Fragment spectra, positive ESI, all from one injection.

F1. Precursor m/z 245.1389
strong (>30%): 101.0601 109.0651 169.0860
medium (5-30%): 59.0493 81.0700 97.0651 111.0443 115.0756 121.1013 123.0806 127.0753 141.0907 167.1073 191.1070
Composition C12H21O5+; not identified further. Estimated probability 0.98. It comes off at 209 s.

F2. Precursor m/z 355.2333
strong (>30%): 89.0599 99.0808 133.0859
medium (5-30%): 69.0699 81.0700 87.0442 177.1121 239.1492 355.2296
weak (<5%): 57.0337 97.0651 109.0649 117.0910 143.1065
C16H35O8+; most likely C16H34O8 as [M+H]+. No structure assigned. Likely class: Organooxygen compounds. Estimated probability 0.94. It comes off at 209 s.
Possible structures for C16H34O8 [M+H]+ (probability): CCC(CO)(COCCOCCO)COCCOCCOCCO (in silico): 15%; something else: 85%

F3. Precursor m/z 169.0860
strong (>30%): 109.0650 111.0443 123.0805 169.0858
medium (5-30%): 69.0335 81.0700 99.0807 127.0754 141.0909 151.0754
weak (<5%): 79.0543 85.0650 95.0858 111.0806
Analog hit: 3-hydroxy-4,6-nonadienoic acid | CCC=CC=CC(O)CC(=O)O | [M+H-H2O]+ | delta +15.9949 | +O. That gives C9H13O3+. The link is tentative. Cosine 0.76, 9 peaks. Co-elutes with F1, which gives this ion as a fragment: possibly formed in the source. It comes off at 210 s.

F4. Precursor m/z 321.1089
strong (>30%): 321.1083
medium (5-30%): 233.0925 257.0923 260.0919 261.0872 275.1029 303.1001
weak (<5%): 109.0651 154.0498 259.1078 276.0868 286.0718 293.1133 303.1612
Composition C15H17N2O6+; not identified further. Estimated probability 1.00. It comes off at 210 s.

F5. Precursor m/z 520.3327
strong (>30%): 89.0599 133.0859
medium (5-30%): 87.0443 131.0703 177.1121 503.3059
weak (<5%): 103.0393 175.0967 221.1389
Level 2: undecaethylene glycol | C22H46O12 | [M+NH4]+ | OCCOCCOCCOCCOCCOCCOCCOCCOCCOCCOCCO Isomers are not excluded. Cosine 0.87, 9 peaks. It comes off at 210 s.

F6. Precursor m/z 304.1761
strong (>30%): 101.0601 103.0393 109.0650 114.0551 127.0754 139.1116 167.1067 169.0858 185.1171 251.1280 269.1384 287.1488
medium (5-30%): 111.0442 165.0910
Composition C14H26NO6+; not identified further. Estimated probability 1.00. It comes off at 212 s.

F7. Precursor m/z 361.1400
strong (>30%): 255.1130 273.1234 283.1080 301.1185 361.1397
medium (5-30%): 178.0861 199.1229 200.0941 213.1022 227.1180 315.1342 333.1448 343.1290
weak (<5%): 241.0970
Peaks explained: 301.1185 C16H17N2O4+, 273.1234 C15H17N2O3+, 255.1130 C15H15N2O2+. C18H21N2O6+; most likely C18H20N2O6 as [M+H]+. No structure assigned. Estimated probability 0.97. It comes off at 213 s.
Possible structures for C18H20N2O6 [M+H]+ (probability): CC1=C(CCC(=O)O)C(=Cc2[nH]c(C=O)c(C)c2CCC(=O)O)NC1=O (in silico): 9%; Cc1c(-c2[nH]c(C=O)c(CCC(=O)O)c2C)[nH]c(C=O)c1CCC(=O)O (in silico): 3%; Cc1c(C=O)[nH]c(-c2[nH]c(C=O)c(C)c2CCC(=O)O)c1CCC(=O)O (in silico): 3%; something else: 85%

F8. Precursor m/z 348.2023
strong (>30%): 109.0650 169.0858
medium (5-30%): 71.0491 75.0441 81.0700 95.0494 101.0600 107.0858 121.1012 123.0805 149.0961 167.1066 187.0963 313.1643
Fragment formulas: 169.0858 C9H13O3+, 167.1066 C10H15O2+, 109.0650 C7H9O+, 95.0494 C6H7O+. C16H30NO7+; most likely C16H26O7 as [M+NH4]+. No structure assigned. Estimated probability 0.95. It comes off at 213 s.

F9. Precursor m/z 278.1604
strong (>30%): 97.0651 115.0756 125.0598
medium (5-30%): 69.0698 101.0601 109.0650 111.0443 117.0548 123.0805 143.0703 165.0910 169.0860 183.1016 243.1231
C12H24NO6+; most likely C12H20O6 as [M+NH4]+. No structure assigned. Estimated probability 0.91. It comes off at 213 s.

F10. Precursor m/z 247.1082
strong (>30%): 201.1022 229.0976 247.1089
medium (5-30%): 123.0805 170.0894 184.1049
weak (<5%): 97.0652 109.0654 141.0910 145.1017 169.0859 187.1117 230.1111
Fragment formulas: 229.0976 C13H13N2O2+, 201.1022 C12H13N2O+, 123.0805 C8H11O+. C13H15N2O3+; most likely C13H14N2O3 as [M+H]+. No structure assigned. Estimated probability 1.00. It comes off at 214 s.
Possible structures for C13H14N2O3 [M+H]+ (probability): N-Acetyltryptophan, CC(=O)NC(Cc1c[nH]c2ccccc12)C(=O)O: 16%; 4-(3-methyl-4-oxoquinazolin-2-yl)butanoic acid, Cn1c(CCCC(=O)O)nc2ccccc2c1=O: 5%; 3-(6,7-dimethyl-3-oxo-4H-quinoxalin-2-yl)propanoic acid, Cc1cc2nc(CCC(=O)O)c(=O)[nH]c2cc1C: 3%; 4-(4-methyl-3-oxoquinoxalin-2-yl)butanoic acid, Cn1c(=O)c(CCCC(=O)O)nc2ccccc21: 3%; something else: 73%

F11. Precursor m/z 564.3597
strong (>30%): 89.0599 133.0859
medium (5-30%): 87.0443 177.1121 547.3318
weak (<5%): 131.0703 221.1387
[M+NH4]+, C24H50O13, OCCOCCOCCOCCOCCOCCOCCOCCOCCOCCOCCOCCO, dodecaethylene glycol [level 2]. It comes off at 214 s.

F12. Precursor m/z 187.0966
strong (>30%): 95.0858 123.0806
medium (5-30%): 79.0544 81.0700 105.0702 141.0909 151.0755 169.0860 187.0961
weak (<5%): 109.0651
Composition C9H15O4+; not identified further. Estimated probability 1.00. It comes off at 214 s.

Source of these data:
Source given for the study: Cyanobacteria
MS platform: Q Exactive
Preparation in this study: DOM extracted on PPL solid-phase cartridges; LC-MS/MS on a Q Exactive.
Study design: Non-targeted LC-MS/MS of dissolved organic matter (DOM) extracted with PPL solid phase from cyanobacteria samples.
Extract: PPL solid phase extraction
Material: dissolved organic matter PPL extract
Project: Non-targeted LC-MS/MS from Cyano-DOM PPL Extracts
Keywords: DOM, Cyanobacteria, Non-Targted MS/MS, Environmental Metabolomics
